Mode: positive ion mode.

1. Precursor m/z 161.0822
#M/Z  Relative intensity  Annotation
79.0297  12  C4H3N2+
92.0500  9  C6H6N+
93.0452  59  C5H5N2+
94.0416  4
95.0609  18  C5H7N2+
96.0449  25
105.0464  4
107.0606  5  C6H7N2+
108.0559  7  C5H6N3+
111.0556  10
119.0606  21  C7H7N2+
120.0559  92  C6H6N3+
121.0644  25  C6H7N3+•
134.0715  19  C7H8N3+
136.0505  5
161.0822  100  precursor
Annotation: The ion is C8H9N4+. (p = 1.00). Elutes at 0.5 min.

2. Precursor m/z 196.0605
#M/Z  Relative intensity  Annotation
93.0712  3
95.0505  5
95.0863  6
107.0860  15
109.0534  3
109.1022  3
122.0612  4  C7H8NO+
123.0456  4
133.1031  13
135.1169  22
137.0472  26  C7H7NO2+•
139.0645  4
140.0723  10
150.0550  52  C8H8NO2+
151.0600  3
161.0967  15
178.0498  72  C9H8NO3+
179.0557  8
179.1066  38
181.0396  9
196.0603  100  precursor
Annotation: Likely formula C9H9NO4 ([M+H]+, ion C9H10NO4+). (p = 0.91). Elutes at 0.5 min.
Possible structures for C9H9NO4 [M+H]+ (probability): 2-Hydroxy-7-methoxy-2H-1,4-benzoxazin-3(4H)-one, COc1ccc2c(c1)OC(O)C(=O)N2 (0.37) | something else (0.63)

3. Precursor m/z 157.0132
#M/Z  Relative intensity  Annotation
111.0080  100  C5H3O3+
112.0112  6
112.0760  63
112.1124  5
116.0708  24
125.0027  10
128.9508  9
129.0183  21  C5H5O4+
135.9454  4
139.0026  82
140.0060  7
140.0705  5
146.9613  8
157.0132  7  precursor
Annotation: The ion is C6H5O5+. (p = 1.00). Elutes at 0.5 min.
Possible structures (probability): Citric acid, O=C(O)CC(O)(CC(=O)O)C(=O)O as [M+H-2H2O]+ (0.30) | 2-(2,5-dioxofuran-3-yl)acetic acid, O=C(O)CC1=CC(=O)OC1=O as [M+H]+ (0.17) | 2,6-dioxo-3H-pyran-5-carboxylic acid, O=C1CC=C(C(=O)O)C(=O)O1 as [M+H]+ (0.09) | O=C1C=C(C(=O)O)CC(=O)O1 as [M+H]+ (0.08) | 2-(3-hydroxy-5-oxofuran-2-ylidene)acetic acid, O=C(O)C=C1OC(=O)C=C1O as [M+H]+ (0.03) | something else (0.33)

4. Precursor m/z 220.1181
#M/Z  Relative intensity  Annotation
85.0654  10  C5H9O+
90.0555  100  C3H8NO2+
95.0507  5
98.0241  8  C4H4NO2+
103.0769  7
116.0345  18  C4H6NO3+ (*C(=O)NCCC(=O)O)
124.0775  13
142.0882  8
163.0415  4
174.1127  5  C8H16NO3+
178.1254  4
184.0970  32  C9H14NO3+
202.1073  42  C9H16NO4+
203.1112  6
220.1215  43
Annotation: Level 2: pantothenic acid | C9H17NO5 | [M+H]+ | CC(C)(CO)C(O)C(=O)NCCC(=O)O A positional isomer or stereoisomer could give the same spectrum. Elutes at 0.6 min.

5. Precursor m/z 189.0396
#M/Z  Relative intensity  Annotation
84.0450  6
87.0446  76  C4H7O2+
111.0080  25  C5H3O3+
129.0183  5  C5H5O4+
130.0863  29
139.0026  100
140.0059  7
144.1020  6
157.0132  53  C6H5O5+
158.0166  5
Annotation: Likely formula C7H8O6 ([M+H]+, ion C7H9O6+). (p = 0.97). Elutes at 0.6 min.
Possible structures for C7H8O6 [M+H]+ (probability): 2-(2-methoxy-2-oxoethylidene)butanedioic acid, COC(=O)C=C(CC(=O)O)C(=O)O (0.26) | 3-(methoxycarbonyl)pent-2-enedioic acid, COC(=O)C(=CC(=O)O)CC(=O)O (0.13) | something else (0.61)

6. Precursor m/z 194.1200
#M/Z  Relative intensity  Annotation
89.0602  67
107.0507  4
107.0707  4
124.9997  11
133.0860  16
134.0049  5
135.0440  52  C8H7O2+
136.0476  5
137.0476  3
145.0303  7
150.0569  11
151.0966  3
153.0546  3
158.9965  5
166.0521  3
172.9523  8
177.0545  10
178.0524  13
186.9914  4
188.9245  8
190.9634  4
194.1176  100  precursor
Annotation: The ion is C11H16NO2+. (p = 0.92). Elutes at 0.6 min.

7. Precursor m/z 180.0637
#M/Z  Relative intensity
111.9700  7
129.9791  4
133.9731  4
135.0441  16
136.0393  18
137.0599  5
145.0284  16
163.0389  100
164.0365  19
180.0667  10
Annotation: Unassigned. Elutes at 0.7 min.

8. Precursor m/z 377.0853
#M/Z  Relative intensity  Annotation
145.0297  3
147.0459  3
163.0391  54  C9H7O3+ caffeoyl acylium
164.0439  4
185.0236  22
197.0449  11  C9H9O5+
199.0613  5
215.0561  56  C9H11O6+
216.0584  3
359.0799  10
360.0851  3
377.0842  100  precursor
Annotation: Neutral formula C16H18O9 ([M+Na]+); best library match Chlorogenic Acid, SMILES c1cc(C=CC(=O)OC2CC(O)(C(=O)O)CC(O)C2O)cc(O)c1O. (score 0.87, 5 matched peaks). Elutes at 0.7 min.

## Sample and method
Organism: Zea mays
MS platform: Q-Exactive
Run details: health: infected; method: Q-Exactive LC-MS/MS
Study: 3D-Maize I
